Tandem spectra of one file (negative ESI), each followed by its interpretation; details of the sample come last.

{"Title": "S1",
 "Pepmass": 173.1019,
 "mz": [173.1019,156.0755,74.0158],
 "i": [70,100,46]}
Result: No confident match or formula. tR 150 s. Energy setting: 40.

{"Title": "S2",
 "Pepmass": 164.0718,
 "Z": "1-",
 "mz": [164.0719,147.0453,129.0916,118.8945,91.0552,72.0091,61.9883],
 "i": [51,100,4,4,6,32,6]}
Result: [M-H]- of C9H11NO2: Phenylalanine, NC(Cc1ccccc1)C(=O)O. Likely class: Carboxylic acids and derivatives. Confidence 0.97. tR 152 s. Energy setting: 40.
Peak formulas, by exact mass: 164.0719 C9H10NO2- precursor; 147.0453 C9H7O2- (NH3 lost); 91.0552 C7H7- (C2H3NO2 lost); 72.0091 C2H2NO2- (C7H8 lost)
Chance of each structure for C9H11NO2 [M-H]-: Phenylalanine, NC(Cc1ccccc1)C(=O)O (97%); not listed (3%)

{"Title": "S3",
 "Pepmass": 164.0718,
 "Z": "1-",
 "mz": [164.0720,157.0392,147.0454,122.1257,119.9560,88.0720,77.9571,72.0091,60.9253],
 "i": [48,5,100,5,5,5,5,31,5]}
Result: [M-H]- of C9H11NO2: Phenylalanine, NC(Cc1ccccc1)C(=O)O. Likely class: Carboxylic acids and derivatives. Confidence 0.93. tR 168 s. Energy setting: 40.
Peak formulas, by exact mass: 164.0720 C9H10NO2- precursor; 147.0454 C9H7O2- (NH3 lost); 72.0091 C2H2NO2- (C7H8 lost)
Chance of each structure for C9H11NO2 [M-H]-: Phenylalanine, NC(Cc1ccccc1)C(=O)O (93%); not listed (7%)

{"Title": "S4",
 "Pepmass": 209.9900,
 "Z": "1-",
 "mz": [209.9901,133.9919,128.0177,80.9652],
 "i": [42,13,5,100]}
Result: Ion C5H8NO4S2-, likely [M-H]- of C5H9NO4S2; structure open. Confidence 0.99. tR 171 s. Energy setting: 40.
Peak formulas, by exact mass: 209.9901 C5H8NO4S2- precursor; 133.9919 C3H4NO3S- (C2H4OS lost); 128.0177 C5H6NOS- (H2O3S lost); 80.9652 HO3S-

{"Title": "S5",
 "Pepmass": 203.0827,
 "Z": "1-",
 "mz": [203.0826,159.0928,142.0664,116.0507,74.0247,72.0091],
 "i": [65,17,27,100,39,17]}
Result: Tryptophan, C11H12N2O2, [M-H]-, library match (level 2). SMILES c1cccc2[nH]cc(CC(N)C(=O)O)c12. (Indoles and derivatives). tR 178 s. Energy setting: 40.
Peak formulas, by exact mass: 203.0826 C11H11N2O2- precursor; 159.0928 C10H11N2- (CO2 lost); 142.0664 C10H8N- (CH3NO2 lost); 116.0507 C8H6N- (C3H5NO2 lost); 74.0247 C2H4NO2- glycinate; 72.0091 C2H2NO2-

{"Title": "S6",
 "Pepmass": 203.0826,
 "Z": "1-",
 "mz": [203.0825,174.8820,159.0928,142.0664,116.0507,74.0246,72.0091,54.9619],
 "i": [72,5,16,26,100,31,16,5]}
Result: C11H12N2O2, seen as [M-H]-. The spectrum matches Tryptophan, NC(Cc1c[nH]c2ccccc12)C(=O)O (MSI level 2). No standard was run, so an isomer is possible. (Organoheterocyclic compounds / Indoles and derivatives). tR 184 s. Energy setting: 40.
Peak formulas, by exact mass: 203.0825 C11H11N2O2- precursor; 159.0928 C10H11N2- (CO2 lost); 142.0664 C10H8N- (CH3NO2 lost); 116.0507 C8H6N- (C3H5NO2 lost); 74.0246 C2H4NO2- glycinate; 72.0091 C2H2NO2-

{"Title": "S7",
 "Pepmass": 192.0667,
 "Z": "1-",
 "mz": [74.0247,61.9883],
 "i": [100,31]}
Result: Composition C10H10NO3-; not identified further. Likely class: Carboxylic acids and derivatives. Confidence 1.00. tR 199 s. Energy setting: 40.
Peak formulas, by exact mass: 74.0247 C2H4NO2-

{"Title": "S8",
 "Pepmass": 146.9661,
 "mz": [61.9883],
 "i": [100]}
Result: Unassigned. tR 208 s. Energy setting: 40.

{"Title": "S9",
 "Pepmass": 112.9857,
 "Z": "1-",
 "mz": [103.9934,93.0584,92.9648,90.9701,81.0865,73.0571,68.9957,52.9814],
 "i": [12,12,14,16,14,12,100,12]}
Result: Ion C2F3O2-, likely [M-H]- of C2HF3O2; structure open. Likely class: Carboxylic acids and derivatives. Confidence 0.98. tR 278 s. Energy setting: 40.
Peak formulas, by exact mass: 68.9957 CF3- (CO2 lost)
Chance of each structure for C2HF3O2 [M-H]-: Trifluoroacetic acid, O=C(O)C(F)(F)F (50%); 2,2-difluoro-2-hydroxyacetyl fluoride, O=C(F)C(O)(F)F (12%); 3,3,4-trifluorodioxetane, FC1OOC1(F)F (5%); not listed (33%)

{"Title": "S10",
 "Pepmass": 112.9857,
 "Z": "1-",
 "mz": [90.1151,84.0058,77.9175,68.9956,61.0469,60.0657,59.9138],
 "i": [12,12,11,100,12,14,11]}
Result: Ion C2F3O2-, likely [M-H]- of C2HF3O2; structure open. Likely class: Carboxylic acids and derivatives. Confidence 0.97. tR 294 s. Energy setting: 40.
Peak formulas, by exact mass: 68.9956 CF3- (CO2 lost)
Chance of each structure for C2HF3O2 [M-H]-: Trifluoroacetic acid, O=C(O)C(F)(F)F (50%); 2,2-difluoro-2-hydroxyacetyl fluoride, O=C(F)C(O)(F)F (12%); 3,3,4-trifluorodioxetane, FC1OOC1(F)F (5%); not listed (33%)

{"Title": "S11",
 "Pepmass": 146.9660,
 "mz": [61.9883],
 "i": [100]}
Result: No annotation. tR 318 s. Energy setting: 40.

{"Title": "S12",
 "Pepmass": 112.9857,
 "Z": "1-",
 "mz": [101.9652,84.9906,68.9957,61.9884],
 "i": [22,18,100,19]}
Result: Composition C2F3O2-; not identified further. Likely class: Carboxylic acids and derivatives. Confidence 1.00. tR 322 s. Energy setting: 40.
Peak formulas, by exact mass: 84.9906 CF3O- (CO lost); 68.9957 CF3- (CO2 lost)

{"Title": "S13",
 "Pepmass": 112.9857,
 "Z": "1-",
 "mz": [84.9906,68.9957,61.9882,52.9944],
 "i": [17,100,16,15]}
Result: Composition C2F3O2-; not identified further. Confidence 0.97. tR 332 s. Energy setting: 40.
Peak formulas, by exact mass: 84.9906 CF3O- (CO lost); 68.9957 CF3- (CO2 lost)

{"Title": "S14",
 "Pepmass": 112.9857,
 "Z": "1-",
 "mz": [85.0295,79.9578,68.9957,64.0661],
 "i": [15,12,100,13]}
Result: Ion C2F3O2-, likely [M-H]- of C2HF3O2; structure open. Likely class: Carboxylic acids and derivatives. Confidence 0.97. tR 341 s. Energy setting: 40.
Peak formulas, by exact mass: 68.9957 CF3- (CO2 lost)
Chance of each structure for C2HF3O2 [M-H]-: Trifluoroacetic acid, O=C(O)C(F)(F)F (30%); 2,2-difluoro-2-hydroxyacetyl fluoride, O=C(F)C(O)(F)F (6%); not listed (64%)

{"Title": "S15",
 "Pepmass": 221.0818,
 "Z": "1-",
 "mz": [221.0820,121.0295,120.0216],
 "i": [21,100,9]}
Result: Ion C12H13O4-, likely [M-H]- of C12H14O4; structure open. Likely class: Benzene and substituted derivatives. Confidence 1.00. tR 380 s. Energy setting: 40.
Peak formulas, by exact mass: 221.0820 C12H13O4- precursor; 121.0295 C7H5O2-

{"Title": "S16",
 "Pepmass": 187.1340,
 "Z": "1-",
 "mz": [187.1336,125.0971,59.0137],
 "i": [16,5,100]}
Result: Composition C10H19O3-; not identified further. Confidence 1.00. tR 417 s. Energy setting: 40.
Peak formulas, by exact mass: 187.1336 C10H19O3- precursor; 125.0971 C8H13O- (C2H6O2 lost); 59.0137 C2H3O2-

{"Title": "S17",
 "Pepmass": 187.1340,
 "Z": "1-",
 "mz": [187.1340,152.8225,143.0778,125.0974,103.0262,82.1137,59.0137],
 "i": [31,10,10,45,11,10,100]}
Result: Composition C10H19O3-; not identified further. Confidence 1.00. tR 421 s. Energy setting: 40.
Peak formulas, by exact mass: 187.1340 C10H19O3- precursor; 125.0974 C8H13O- (C2H6O2 lost); 59.0137 C2H3O2-

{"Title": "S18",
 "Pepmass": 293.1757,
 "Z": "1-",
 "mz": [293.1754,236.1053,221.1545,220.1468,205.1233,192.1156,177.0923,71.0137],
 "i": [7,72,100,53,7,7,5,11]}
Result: Not annotated. tR 446 s. Energy setting: 40.

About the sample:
Sample origin: Mus musculus
Mass spectrometer: Thermo Q Exactive HF hybrid Orbitrap
Sample: genotype: wild type; treatment: cold exposure 4 C; method: negative mode, BEH C18; time: 2 days; material: brown adipose tissue
Data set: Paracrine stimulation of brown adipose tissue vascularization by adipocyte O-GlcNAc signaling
